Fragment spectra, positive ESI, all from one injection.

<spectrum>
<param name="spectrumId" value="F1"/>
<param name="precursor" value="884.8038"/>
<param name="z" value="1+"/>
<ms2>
<pt mz="57.0338" intensity="47.2" label="C3H5O+"/>
<pt mz="57.0702" intensity="90.5" label="C4H9+"/>
<pt mz="67.0543" intensity="14.5" label="C5H7+"/>
<pt mz="69.0699" intensity="19.1" label="C5H9+"/>
<pt mz="71.0855" intensity="100.0" label="C5H11+"/>
<pt mz="81.0698" intensity="23.0" label="C6H9+"/>
<pt mz="83.0854" intensity="21.1" label="C6H11+"/>
<pt mz="85.1010" intensity="86.6" label="C6H13+"/>
<pt mz="93.0700" intensity="8.6" label="C7H9+"/>
<pt mz="95.0854" intensity="26.0" label="C7H11+"/>
<pt mz="97.1010" intensity="17.9" label="C7H13+"/>
<pt mz="99.1167" intensity="14.0" label="C7H15+"/>
<pt mz="109.1011" intensity="17.1" label="C8H13+"/>
<pt mz="111.1165" intensity="8.5" label="C8H15+"/>
<pt mz="113.1322" intensity="8.1" label="C8H17+"/>
<pt mz="121.1010" intensity="10.1" label="C9H13+"/>
<pt mz="123.1165" intensity="11.1" label="C9H15+"/>
<pt mz="135.1163" intensity="9.4" label="C10H15+"/>
<pt mz="537.5224" intensity="22.4" label="C35H69O3+"/>
<pt mz="599.5009" intensity="8.7" label="C39H67O4+"/>
<pt mz="601.5173" intensity="30.8" label="C39H69O4+"/>
<pt mz="627.5264" intensity="9.7"/>
</ms2>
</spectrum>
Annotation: Composition C57H106NO5+; not identified further. This ion alone may not settle the call. tR 24.8 min. Collision energy 27.5.

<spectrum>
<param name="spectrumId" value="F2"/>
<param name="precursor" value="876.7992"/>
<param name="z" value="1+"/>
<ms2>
<pt mz="57.0702" intensity="13.9" label="C4H9+"/>
<pt mz="67.0544" intensity="10.6" label="C5H7+"/>
<pt mz="69.0699" intensity="13.8" label="C5H9+"/>
<pt mz="71.0856" intensity="11.8" label="C5H11+"/>
<pt mz="81.0698" intensity="22.9" label="C6H9+"/>
<pt mz="83.0854" intensity="19.6" label="C6H11+"/>
<pt mz="85.1010" intensity="9.0" label="C6H13+"/>
<pt mz="95.0854" intensity="24.0" label="C7H11+"/>
<pt mz="97.1010" intensity="17.2" label="C7H13+"/>
<pt mz="109.1011" intensity="19.4" label="C8H13+"/>
<pt mz="111.1167" intensity="7.9" label="C8H15+"/>
<pt mz="121.1009" intensity="12.9" label="C9H13+"/>
<pt mz="123.1165" intensity="10.5" label="C9H15+"/>
<pt mz="135.1165" intensity="11.7" label="C10H15+"/>
<pt mz="137.1324" intensity="5.2" label="C10H17+"/>
<pt mz="149.1320" intensity="6.4" label="C11H17+"/>
<pt mz="239.2368" intensity="7.9" label="C16H31O+"/>
<pt mz="247.2416" intensity="7.9" label="C18H31+"/>
<pt mz="265.2517" intensity="19.3" label="C18H33O+"/>
<pt mz="575.5015" intensity="4.1" label="C37H67O4+"/>
<pt mz="577.5178" intensity="100.0" label="C37H69O4+"/>
<pt mz="603.5330" intensity="51.3" label="C39H71O4+"/>
</ms2>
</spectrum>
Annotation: Lipid: TG 52:2 (C55H102O6, [M+NH4]+). tR 24.6 min. Collision energy 27.5.

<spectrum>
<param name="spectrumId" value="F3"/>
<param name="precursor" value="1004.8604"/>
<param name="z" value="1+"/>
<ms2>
<pt mz="57.0702" intensity="40.5" label="C4H9+"/>
<pt mz="67.0543" intensity="69.6" label="C5H7+"/>
<pt mz="69.0700" intensity="43.8" label="C5H9+"/>
<pt mz="79.0543" intensity="32.7" label="C6H7+"/>
<pt mz="81.0698" intensity="100.0" label="C6H9+"/>
<pt mz="83.0854" intensity="47.8" label="C6H11+"/>
<pt mz="88.1120" intensity="72.6"/>
<pt mz="91.0541" intensity="48.8" label="C7H7+"/>
<pt mz="93.0698" intensity="51.9" label="C7H9+"/>
<pt mz="95.0853" intensity="100.0" label="C7H11+"/>
<pt mz="97.1011" intensity="41.1" label="C7H13+"/>
<pt mz="102.0912" intensity="31.6"/>
<pt mz="102.1274" intensity="30.5"/>
<pt mz="105.0696" intensity="44.0" label="C8H9+"/>
<pt mz="107.0852" intensity="31.8" label="C8H11+"/>
<pt mz="109.1009" intensity="52.7" label="C8H13+"/>
<pt mz="119.0854" intensity="37.0" label="C9H11+"/>
<pt mz="121.1010" intensity="50.9" label="C9H13+"/>
<pt mz="131.0854" intensity="31.7" label="C10H11+"/>
<pt mz="133.1009" intensity="42.2" label="C10H13+"/>
<pt mz="135.1163" intensity="33.5" label="C10H15+"/>
<pt mz="659.5927" intensity="31.8"/>
</ms2>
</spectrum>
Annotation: Composition C65H114NO6+; not identified further. Class: Glycerolipids. tR 24.7 min. Collision energy 27.5.

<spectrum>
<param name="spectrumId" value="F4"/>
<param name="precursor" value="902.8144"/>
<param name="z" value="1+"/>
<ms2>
<pt mz="57.0702" intensity="4.7" label="C4H9+"/>
<pt mz="67.0543" intensity="10.1" label="C5H7+"/>
<pt mz="67.0590" intensity="4.5"/>
<pt mz="69.0699" intensity="13.4" label="C5H9+"/>
<pt mz="71.0855" intensity="3.8"/>
<pt mz="81.0698" intensity="16.5" label="C6H9+"/>
<pt mz="83.0854" intensity="17.5" label="C6H11+"/>
<pt mz="93.0699" intensity="3.8"/>
<pt mz="95.0854" intensity="23.6" label="C7H11+"/>
<pt mz="97.1011" intensity="14.8" label="C7H13+"/>
<pt mz="107.0854" intensity="4.8" label="C8H11+"/>
<pt mz="109.1011" intensity="14.4" label="C8H13+"/>
<pt mz="111.1167" intensity="8.7" label="C8H15+"/>
<pt mz="121.1009" intensity="14.6" label="C9H13+"/>
<pt mz="123.1167" intensity="6.2" label="C9H15+"/>
<pt mz="135.1165" intensity="13.7" label="C10H15+"/>
<pt mz="149.1323" intensity="6.7" label="C11H17+"/>
<pt mz="247.2418" intensity="8.6" label="C18H31+"/>
<pt mz="265.2520" intensity="19.0" label="C18H33O+"/>
<pt mz="339.2894" intensity="5.4" label="C21H39O3+"/>
<pt mz="603.5333" intensity="100.0" label="C39H71O4+"/>
<pt mz="604.5362" intensity="8.2"/>
</ms2>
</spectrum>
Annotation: [M+NH4]+ of TG 54:3, C57H104O6 (rule-based lipid annotation). tR 24.6 min. Collision energy 27.5.

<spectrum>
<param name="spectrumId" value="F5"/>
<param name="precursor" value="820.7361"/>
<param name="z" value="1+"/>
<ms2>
<pt mz="57.0702" intensity="23.0" label="C4H9+"/>
<pt mz="67.0543" intensity="17.3" label="C5H7+"/>
<pt mz="69.0699" intensity="16.3" label="C5H9+"/>
<pt mz="71.0855" intensity="24.4" label="C5H11+"/>
<pt mz="81.0697" intensity="28.0" label="C6H9+"/>
<pt mz="83.0854" intensity="28.4" label="C6H11+"/>
<pt mz="85.1010" intensity="16.2" label="C6H13+"/>
<pt mz="95.0853" intensity="41.2" label="C7H11+"/>
<pt mz="97.1010" intensity="18.0" label="C7H13+"/>
<pt mz="109.1010" intensity="25.8" label="C8H13+"/>
<pt mz="111.1166" intensity="10.5" label="C8H15+"/>
<pt mz="121.1009" intensity="17.3" label="C9H13+"/>
<pt mz="123.1165" intensity="19.9" label="C9H15+"/>
<pt mz="135.1166" intensity="18.5" label="C10H15+"/>
<pt mz="137.1320" intensity="12.9" label="C10H17+"/>
<pt mz="237.2207" intensity="19.2" label="C16H29O+"/>
<pt mz="239.2364" intensity="11.5" label="C16H31O+"/>
<pt mz="521.4554" intensity="24.4" label="C33H61O4+"/>
<pt mz="523.4707" intensity="17.3" label="C33H63O4+"/>
<pt mz="547.4713" intensity="61.0" label="C35H63O4+"/>
<pt mz="549.4864" intensity="100.0" label="C35H65O4+"/>
<pt mz="575.5020" intensity="28.3" label="C37H67O4+"/>
</ms2>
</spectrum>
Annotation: triacylglycerol; TG 48:2; C51H94O6; [M+NH4]+. tR 24.8 min. Collision energy 27.5.

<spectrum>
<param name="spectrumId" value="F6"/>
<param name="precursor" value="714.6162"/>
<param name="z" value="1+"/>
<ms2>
<pt mz="71.0855" intensity="6.9" label="C5H11+"/>
<pt mz="81.0698" intensity="7.2" label="C6H9+"/>
<pt mz="95.0853" intensity="11.7" label="C7H11+"/>
<pt mz="97.1011" intensity="6.4" label="C7H13+"/>
<pt mz="109.1011" intensity="12.1" label="C8H13+"/>
<pt mz="111.1166" intensity="7.1" label="C8H15+"/>
<pt mz="121.1010" intensity="6.6" label="C9H13+"/>
<pt mz="123.1166" intensity="6.2" label="C9H15+"/>
<pt mz="135.1165" intensity="20.7" label="C10H15+"/>
<pt mz="147.1165" intensity="26.6" label="C11H15+"/>
<pt mz="149.1322" intensity="10.2" label="C11H17+"/>
<pt mz="161.1321" intensity="25.8" label="C12H17+"/>
<pt mz="175.1477" intensity="12.9" label="C13H19+"/>
<pt mz="189.1632" intensity="8.2" label="C14H21+"/>
<pt mz="203.1790" intensity="6.9" label="C15H23+"/>
<pt mz="215.1792" intensity="9.0" label="C16H23+"/>
<pt mz="233.2258" intensity="6.8" label="C17H29+"/>
<pt mz="243.2103" intensity="10.0" label="C18H27+"/>
<pt mz="257.2257" intensity="5.9" label="C19H29+"/>
<pt mz="259.2411" intensity="6.1" label="C19H31+"/>
<pt mz="287.2726" intensity="6.0" label="C21H35+"/>
<pt mz="369.3506" intensity="100.0" label="C27H45+"/>
</ms2>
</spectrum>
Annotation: Level 3: CE 22:6 | C49H76O2 | [M+NH4]+. tR 24.6 min. Collision energy 27.5.

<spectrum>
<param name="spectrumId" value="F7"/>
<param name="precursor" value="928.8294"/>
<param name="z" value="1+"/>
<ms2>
<pt mz="57.0702" intensity="11.8" label="C4H9+"/>
<pt mz="67.0543" intensity="31.8" label="C5H7+"/>
<pt mz="69.0699" intensity="30.0" label="C5H9+"/>
<pt mz="71.0857" intensity="11.4" label="C5H11+"/>
<pt mz="81.0698" intensity="62.3" label="C6H9+"/>
<pt mz="83.0854" intensity="46.0" label="C6H11+"/>
<pt mz="93.0696" intensity="15.1" label="C7H9+"/>
<pt mz="95.0854" intensity="68.7" label="C7H11+"/>
<pt mz="97.1010" intensity="35.0" label="C7H13+"/>
<pt mz="107.0853" intensity="13.2" label="C8H11+"/>
<pt mz="109.1011" intensity="42.4" label="C8H13+"/>
<pt mz="111.1167" intensity="17.4" label="C8H15+"/>
<pt mz="121.1010" intensity="32.6" label="C9H13+"/>
<pt mz="123.1167" intensity="26.7" label="C9H15+"/>
<pt mz="135.1166" intensity="28.0" label="C10H15+"/>
<pt mz="149.1323" intensity="16.7" label="C11H17+"/>
<pt mz="263.2358" intensity="13.5" label="C18H31O+"/>
<pt mz="265.2520" intensity="24.0" label="C18H33O+"/>
<pt mz="601.5173" intensity="59.3" label="C39H69O4+"/>
<pt mz="603.5325" intensity="31.2" label="C39H71O4+"/>
<pt mz="629.5492" intensity="100.0" label="C41H73O4+"/>
<pt mz="631.5646" intensity="53.9" label="C41H75O4+"/>
</ms2>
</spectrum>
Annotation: Level 3: TG 56:4 | C59H106O6 | [M+NH4]+. tR 24.6 min. Collision energy 27.5.

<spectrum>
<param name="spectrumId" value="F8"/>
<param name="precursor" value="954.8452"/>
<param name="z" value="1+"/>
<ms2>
<pt mz="57.0702" intensity="44.8" label="C4H9+"/>
<pt mz="67.0543" intensity="54.0" label="C5H7+"/>
<pt mz="69.0699" intensity="51.7" label="C5H9+"/>
<pt mz="71.0855" intensity="39.8" label="C5H11+"/>
<pt mz="81.0698" intensity="89.0" label="C6H9+"/>
<pt mz="83.0854" intensity="60.3" label="C6H11+"/>
<pt mz="85.1010" intensity="28.5" label="C6H13+"/>
<pt mz="93.0698" intensity="37.3" label="C7H9+"/>
<pt mz="95.0853" intensity="100.0" label="C7H11+"/>
<pt mz="97.1010" intensity="49.1" label="C7H13+"/>
<pt mz="107.0853" intensity="33.2" label="C8H11+"/>
<pt mz="109.1009" intensity="63.7" label="C8H13+"/>
<pt mz="111.1165" intensity="28.2" label="C8H15+"/>
<pt mz="121.1009" intensity="60.4" label="C9H13+"/>
<pt mz="123.1163" intensity="38.0" label="C9H15+"/>
<pt mz="135.1164" intensity="45.6" label="C10H15+"/>
<pt mz="265.2518" intensity="31.5" label="C18H33O+"/>
<pt mz="315.2681" intensity="26.7" label="C22H35O+"/>
<pt mz="603.5319" intensity="42.7" label="C39H71O4+"/>
<pt mz="605.5489" intensity="53.6" label="C39H73O4+"/>
<pt mz="653.5491" intensity="32.0" label="C43H73O4+"/>
<pt mz="655.5645" intensity="77.1" label="C43H75O4+"/>
</ms2>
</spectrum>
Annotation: Level 3: TG 58:5 | C61H108O6 | [M+NH4]+. tR 24.8 min. Collision energy 27.5.

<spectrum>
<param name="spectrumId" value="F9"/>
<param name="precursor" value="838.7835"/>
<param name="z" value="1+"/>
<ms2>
<pt mz="57.0702" intensity="29.4" label="C4H9+"/>
<pt mz="67.0544" intensity="5.6" label="C5H7+"/>
<pt mz="69.0699" intensity="7.6" label="C5H9+"/>
<pt mz="71.0855" intensity="30.0" label="C5H11+"/>
<pt mz="81.0698" intensity="20.7" label="C6H9+"/>
<pt mz="83.0854" intensity="18.5" label="C6H11+"/>
<pt mz="85.1011" intensity="22.2" label="C6H13+"/>
<pt mz="95.0853" intensity="32.7" label="C7H11+"/>
<pt mz="97.1010" intensity="16.2" label="C7H13+"/>
<pt mz="109.1011" intensity="23.7" label="C8H13+"/>
<pt mz="111.1165" intensity="6.5" label="C8H15+"/>
<pt mz="123.1166" intensity="14.3" label="C9H15+"/>
<pt mz="137.1323" intensity="5.9" label="C10H17+"/>
<pt mz="151.1483" intensity="4.2" label="C11H19+"/>
<pt mz="184.0732" intensity="9.6"/>
<pt mz="239.2364" intensity="17.3" label="C16H31O+"/>
<pt mz="537.4861" intensity="16.2" label="C34H65O4+"/>
<pt mz="551.5023" intensity="49.6" label="C35H67O4+"/>
<pt mz="565.5178" intensity="100.0" label="C36H69O4+"/>
<pt mz="566.5191" intensity="4.3"/>
<pt mz="579.5334" intensity="15.7" label="C37H71O4+"/>
<pt mz="593.5471" intensity="5.2"/>
</ms2>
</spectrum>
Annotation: triacylglycerol; TG 49:0; C52H100O6; [M+NH4]+. tR 24.8 min. Collision energy 27.5.

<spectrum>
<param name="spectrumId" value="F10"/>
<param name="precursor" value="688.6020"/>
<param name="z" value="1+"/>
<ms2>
<pt mz="71.0855" intensity="6.8" label="C5H11+"/>
<pt mz="81.0698" intensity="8.5" label="C6H9+"/>
<pt mz="83.0854" intensity="7.1" label="C6H11+"/>
<pt mz="95.0853" intensity="10.4" label="C7H11+"/>
<pt mz="97.1009" intensity="7.9" label="C7H13+"/>
<pt mz="109.1010" intensity="12.0" label="C8H13+"/>
<pt mz="111.1166" intensity="6.7" label="C8H15+"/>
<pt mz="121.1008" intensity="6.9" label="C9H13+"/>
<pt mz="123.1165" intensity="6.2" label="C9H15+"/>
<pt mz="135.1166" intensity="17.3" label="C10H15+"/>
<pt mz="147.1166" intensity="25.6" label="C11H15+"/>
<pt mz="149.1321" intensity="11.4" label="C11H17+"/>
<pt mz="161.1321" intensity="23.9" label="C12H17+"/>
<pt mz="175.1476" intensity="12.3" label="C13H19+"/>
<pt mz="189.1633" intensity="7.0" label="C14H21+"/>
<pt mz="203.1787" intensity="8.3" label="C15H23+"/>
<pt mz="215.1794" intensity="7.3" label="C16H23+"/>
<pt mz="243.2101" intensity="9.9" label="C18H27+"/>
<pt mz="257.2250" intensity="6.0" label="C19H29+"/>
<pt mz="259.2407" intensity="5.6" label="C19H31+"/>
<pt mz="287.2723" intensity="6.6" label="C21H35+"/>
<pt mz="369.3506" intensity="100.0" label="C27H45+"/>
</ms2>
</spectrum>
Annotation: Lipid: CE 20:5 (C47H74O2, [M+NH4]+). tR 24.5 min. Collision energy 27.5.

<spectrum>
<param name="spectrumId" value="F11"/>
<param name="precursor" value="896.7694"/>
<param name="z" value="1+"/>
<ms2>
<pt mz="57.0338" intensity="15.8" label="C3H5O+"/>
<pt mz="57.0702" intensity="45.1" label="C4H9+"/>
<pt mz="67.0544" intensity="26.3" label="C5H7+"/>
<pt mz="71.0855" intensity="48.0" label="C5H11+"/>
<pt mz="81.0698" intensity="39.2" label="C6H9+"/>
<pt mz="83.0855" intensity="27.2" label="C6H11+"/>
<pt mz="85.1011" intensity="40.4" label="C6H13+"/>
<pt mz="88.1120" intensity="100.0"/>
<pt mz="89.1154" intensity="16.9"/>
<pt mz="93.0699" intensity="14.3" label="C7H9+"/>
<pt mz="95.0854" intensity="38.3" label="C7H11+"/>
<pt mz="97.1009" intensity="19.4" label="C7H13+"/>
<pt mz="105.0696" intensity="13.4" label="C8H9+"/>
<pt mz="107.0852" intensity="15.2" label="C8H11+"/>
<pt mz="109.1011" intensity="22.3" label="C8H13+"/>
<pt mz="119.0854" intensity="13.9" label="C9H11+"/>
<pt mz="121.1007" intensity="18.3" label="C9H13+"/>
<pt mz="123.1165" intensity="19.3" label="C9H15+"/>
<pt mz="133.1008" intensity="12.9" label="C10H13+"/>
<pt mz="551.4990" intensity="20.8"/>
<pt mz="599.5040" intensity="27.0" label="C39H67O4+"/>
<pt mz="896.7753" intensity="32.3" label="C57H102NO6+ (precursor)"/>
</ms2>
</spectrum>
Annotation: Composition C57H102NO6+; not identified further. Class: Glycerolipids. tR 24.8 min. Collision energy 27.5.

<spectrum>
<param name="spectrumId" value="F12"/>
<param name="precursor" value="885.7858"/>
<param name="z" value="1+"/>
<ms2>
<pt mz="55.0545" intensity="23.0" label="C4H7+"/>
<pt mz="57.0338" intensity="20.6" label="C3H5O+"/>
<pt mz="57.0702" intensity="63.5" label="C4H9+"/>
<pt mz="67.0544" intensity="47.0" label="C5H7+"/>
<pt mz="69.0699" intensity="79.4" label="C5H9+"/>
<pt mz="71.0855" intensity="69.1" label="C5H11+"/>
<pt mz="81.0698" intensity="82.4" label="C6H9+"/>
<pt mz="83.0854" intensity="100.0" label="C6H11+"/>
<pt mz="85.1011" intensity="42.4" label="C6H13+"/>
<pt mz="95.0854" intensity="99.8" label="C7H11+"/>
<pt mz="97.1010" intensity="97.0" label="C7H13+"/>
<pt mz="109.1010" intensity="62.5" label="C8H13+"/>
<pt mz="111.1166" intensity="51.7" label="C8H15+"/>
<pt mz="121.1009" intensity="49.7" label="C9H13+"/>
<pt mz="123.1166" intensity="36.1" label="C9H15+"/>
<pt mz="135.1167" intensity="46.2" label="C10H15+"/>
<pt mz="149.1321" intensity="22.1" label="C11H17+"/>
<pt mz="247.2418" intensity="15.9" label="C18H31+"/>
<pt mz="265.2517" intensity="30.7" label="C18H33O+"/>
<pt mz="339.2892" intensity="26.4" label="C21H39O3+"/>
<pt mz="588.5400" intensity="20.4"/>
<pt mz="603.5328" intensity="77.7" label="C39H71O4+"/>
</ms2>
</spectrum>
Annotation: Likely formula C57H104O6 ([M+H]+, ion C57H105O6+). Class: Glycerolipids. tR 24.6 min. Collision energy 27.5.

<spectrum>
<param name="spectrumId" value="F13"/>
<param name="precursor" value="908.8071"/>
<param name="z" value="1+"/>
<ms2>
<pt mz="57.0338" intensity="31.3" label="C3H5O+"/>
<pt mz="57.0702" intensity="67.2" label="C4H9+"/>
<pt mz="67.0544" intensity="8.7" label="C5H7+"/>
<pt mz="69.0700" intensity="14.6" label="C5H9+"/>
<pt mz="71.0855" intensity="77.2" label="C5H11+"/>
<pt mz="74.0964" intensity="25.8"/>
<pt mz="81.0698" intensity="13.1" label="C6H9+"/>
<pt mz="83.0854" intensity="16.0" label="C6H11+"/>
<pt mz="85.1011" intensity="59.3" label="C6H13+"/>
<pt mz="91.0542" intensity="5.7" label="C7H7+"/>
<pt mz="93.0699" intensity="7.8" label="C7H9+"/>
<pt mz="95.0853" intensity="14.9" label="C7H11+"/>
<pt mz="97.1010" intensity="12.0" label="C7H13+"/>
<pt mz="99.1168" intensity="9.8" label="C7H15+"/>
<pt mz="102.1276" intensity="100.0"/>
<pt mz="109.1010" intensity="8.6" label="C8H13+"/>
<pt mz="111.1167" intensity="7.1" label="C8H15+"/>
<pt mz="113.1323" intensity="5.9" label="C8H17+"/>
<pt mz="121.1009" intensity="8.1" label="C9H13+"/>
<pt mz="135.1169" intensity="6.3" label="C10H15+"/>
<pt mz="563.5388" intensity="19.3" label="C37H71O3+"/>
<pt mz="651.5341" intensity="8.9" label="C43H71O4+"/>
</ms2>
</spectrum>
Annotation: Composition C59H106NO5+; not identified further. Class: Glycerolipids. tR 24.7 min. Collision energy 27.5.

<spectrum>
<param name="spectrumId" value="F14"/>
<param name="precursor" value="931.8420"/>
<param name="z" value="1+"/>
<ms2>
<pt mz="57.0702" intensity="12.0" label="C4H9+"/>
<pt mz="67.0544" intensity="23.8" label="C5H7+"/>
<pt mz="69.0699" intensity="23.0" label="C5H9+"/>
<pt mz="74.0964" intensity="100.0" label="C4H12N+"/>
<pt mz="81.0698" intensity="43.7" label="C6H9+"/>
<pt mz="83.0854" intensity="28.0" label="C6H11+"/>
<pt mz="95.0854" intensity="43.6" label="C7H11+"/>
<pt mz="96.0887" intensity="16.1"/>
<pt mz="97.1011" intensity="21.7" label="C7H13+"/>
<pt mz="102.1275" intensity="26.2" label="C6H16N+"/>
<pt mz="109.1010" intensity="26.8" label="C8H13+"/>
<pt mz="121.1009" intensity="19.5" label="C9H13+"/>
<pt mz="123.1165" intensity="15.5" label="C9H15+"/>
<pt mz="135.1164" intensity="14.6" label="C10H15+"/>
<pt mz="602.5210" intensity="13.9"/>
<pt mz="603.5248" intensity="25.4"/>
<pt mz="604.5299" intensity="19.9" label="C38H70NO4+"/>
<pt mz="630.5528" intensity="18.0"/>
<pt mz="631.5557" intensity="42.2"/>
<pt mz="632.5616" intensity="36.8" label="C40H74NO4+"/>
<pt mz="633.5696" intensity="21.6" label="C40H75NO4+•"/>
<pt mz="634.5745" intensity="18.3" label="C40H76NO4+"/>
</ms2>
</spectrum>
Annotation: Composition C58H111N2O6+; not identified further. This ion alone may not settle the call. tR 24.6 min. Collision energy 27.5.

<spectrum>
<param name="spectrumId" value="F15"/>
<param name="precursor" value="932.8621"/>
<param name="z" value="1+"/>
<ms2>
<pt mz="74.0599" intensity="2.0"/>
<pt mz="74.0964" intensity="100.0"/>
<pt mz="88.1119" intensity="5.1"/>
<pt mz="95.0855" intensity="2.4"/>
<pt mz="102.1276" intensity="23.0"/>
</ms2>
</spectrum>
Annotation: Composition C59H114NO6+; not identified further. Class: Glycerolipids. tR 24.6 min. Collision energy 27.5.

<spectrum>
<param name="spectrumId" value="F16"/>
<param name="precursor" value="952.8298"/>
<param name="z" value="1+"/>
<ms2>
<pt mz="57.0702" intensity="40.1" label="C4H9+"/>
<pt mz="67.0543" intensity="49.5" label="C5H7+"/>
<pt mz="69.0700" intensity="41.7" label="C5H9+"/>
<pt mz="71.0855" intensity="33.2" label="C5H11+"/>
<pt mz="81.0698" intensity="77.4" label="C6H9+"/>
<pt mz="83.0854" intensity="52.2" label="C6H11+"/>
<pt mz="85.1011" intensity="27.8" label="C6H13+"/>
<pt mz="91.0541" intensity="24.9" label="C7H7+"/>
<pt mz="93.0697" intensity="36.6" label="C7H9+"/>
<pt mz="95.0853" intensity="100.0" label="C7H11+"/>
<pt mz="97.1010" intensity="49.2" label="C7H13+"/>
<pt mz="105.0697" intensity="26.5" label="C8H9+"/>
<pt mz="107.0855" intensity="25.4" label="C8H11+"/>
<pt mz="109.1011" intensity="54.0" label="C8H13+"/>
<pt mz="119.0854" intensity="34.5" label="C9H11+"/>
<pt mz="121.1010" intensity="45.6" label="C9H13+"/>
<pt mz="131.0853" intensity="25.6" label="C10H11+"/>
<pt mz="135.1165" intensity="37.0" label="C10H15+"/>
<pt mz="603.5336" intensity="30.3" label="C39H71O4+"/>
<pt mz="605.5504" intensity="49.3" label="C39H73O4+"/>
<pt mz="651.5354" intensity="25.0" label="C43H71O4+"/>
<pt mz="653.5477" intensity="37.1" label="C43H73O4+"/>
</ms2>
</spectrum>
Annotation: Level 3: TG 58:6 | C61H106O6 | [M+NH4]+. Sum composition; the individual chains are not resolved. tR 24.6 min. Collision energy 27.5.

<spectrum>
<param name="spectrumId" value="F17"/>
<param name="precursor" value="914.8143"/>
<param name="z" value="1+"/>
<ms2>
<pt mz="57.0701" intensity="19.3" label="C4H9+"/>
<pt mz="67.0543" intensity="40.6" label="C5H7+"/>
<pt mz="69.0699" intensity="34.3" label="C5H9+"/>
<pt mz="81.0698" intensity="76.0" label="C6H9+"/>
<pt mz="83.0854" intensity="43.2" label="C6H11+"/>
<pt mz="93.0698" intensity="20.0" label="C7H9+"/>
<pt mz="95.0854" intensity="76.5" label="C7H11+"/>
<pt mz="97.1011" intensity="37.8" label="C7H13+"/>
<pt mz="102.1276" intensity="18.2"/>
<pt mz="109.1010" intensity="53.6" label="C8H13+"/>
<pt mz="111.1166" intensity="18.4" label="C8H15+"/>
<pt mz="121.1010" intensity="39.3" label="C9H13+"/>
<pt mz="123.1168" intensity="22.9" label="C9H15+"/>
<pt mz="135.1164" intensity="33.3" label="C10H15+"/>
<pt mz="137.1324" intensity="18.1" label="C10H17+"/>
<pt mz="149.1324" intensity="20.5" label="C11H17+"/>
<pt mz="263.2361" intensity="18.5" label="C18H31O+"/>
<pt mz="264.2674" intensity="36.8" label="C18H34N+"/>
<pt mz="265.2519" intensity="22.6" label="C18H33O+"/>
<pt mz="601.5177" intensity="75.7" label="C39H69O4+"/>
<pt mz="615.5332" intensity="100.0" label="C40H71O4+"/>
<pt mz="617.5499" intensity="90.2" label="C40H73O4+"/>
</ms2>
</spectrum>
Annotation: Composition C58H108NO6+; not identified further. Class: Glycerolipids. tR 24.5 min. Collision energy 27.5.

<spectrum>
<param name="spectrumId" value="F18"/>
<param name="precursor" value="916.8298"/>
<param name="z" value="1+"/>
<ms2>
<pt mz="57.0702" intensity="8.7" label="C4H9+"/>
<pt mz="67.0544" intensity="16.7" label="C5H7+"/>
<pt mz="69.0699" intensity="19.5" label="C5H9+"/>
<pt mz="71.0855" intensity="6.5" label="C5H11+"/>
<pt mz="81.0698" intensity="28.4" label="C6H9+"/>
<pt mz="83.0854" intensity="24.5" label="C6H11+"/>
<pt mz="95.0854" intensity="33.8" label="C7H11+"/>
<pt mz="97.1010" intensity="22.2" label="C7H13+"/>
<pt mz="107.0852" intensity="6.8" label="C8H11+"/>
<pt mz="109.1011" intensity="24.8" label="C8H13+"/>
<pt mz="111.1166" intensity="12.2" label="C8H15+"/>
<pt mz="121.1009" intensity="20.4" label="C9H13+"/>
<pt mz="123.1167" intensity="12.6" label="C9H15+"/>
<pt mz="135.1166" intensity="20.2" label="C10H15+"/>
<pt mz="149.1323" intensity="9.4" label="C11H17+"/>
<pt mz="247.2408" intensity="7.0" label="C18H31+"/>
<pt mz="265.2516" intensity="20.6" label="C18H33O+"/>
<pt mz="279.2673" intensity="9.7" label="C19H35O+"/>
<pt mz="603.5332" intensity="47.1" label="C39H71O4+"/>
<pt mz="617.5490" intensity="100.0" label="C40H73O4+"/>
<pt mz="618.5560" intensity="6.8"/>
<pt mz="619.5665" intensity="7.4" label="C40H75O4+"/>
</ms2>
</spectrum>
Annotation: [M+NH4]+ of TG 55:3, C58H106O6 (rule-based lipid annotation). Only the total of carbons and double bonds is known. tR 24.7 min. Collision energy 27.5.

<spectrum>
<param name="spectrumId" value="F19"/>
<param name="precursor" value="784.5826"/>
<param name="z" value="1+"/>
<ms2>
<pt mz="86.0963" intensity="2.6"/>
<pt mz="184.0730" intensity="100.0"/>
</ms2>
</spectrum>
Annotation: Likely formula C44H82NO8P ([M+H]+, ion C44H83NO8P+). Class: Glycerophospholipids. tR 24.5 min. Collision energy 27.5.

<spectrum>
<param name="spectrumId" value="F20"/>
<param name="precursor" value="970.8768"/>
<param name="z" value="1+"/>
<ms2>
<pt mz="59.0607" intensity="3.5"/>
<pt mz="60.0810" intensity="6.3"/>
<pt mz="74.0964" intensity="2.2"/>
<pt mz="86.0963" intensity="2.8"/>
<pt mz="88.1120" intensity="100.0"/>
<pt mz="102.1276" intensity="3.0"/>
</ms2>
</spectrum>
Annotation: Composition C62H116NO6+; not identified further. Class: Glycerolipids. tR 24.5 min. Collision energy 27.5.

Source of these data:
Acquired on: Thermo Q Exactive Orbitrap
Method: positive mode
Run type: pooled QC
This injection: sample source: Heart; genotype: CHCHD10 S55L Het; material: Heart; treatment: Control Diet
Title: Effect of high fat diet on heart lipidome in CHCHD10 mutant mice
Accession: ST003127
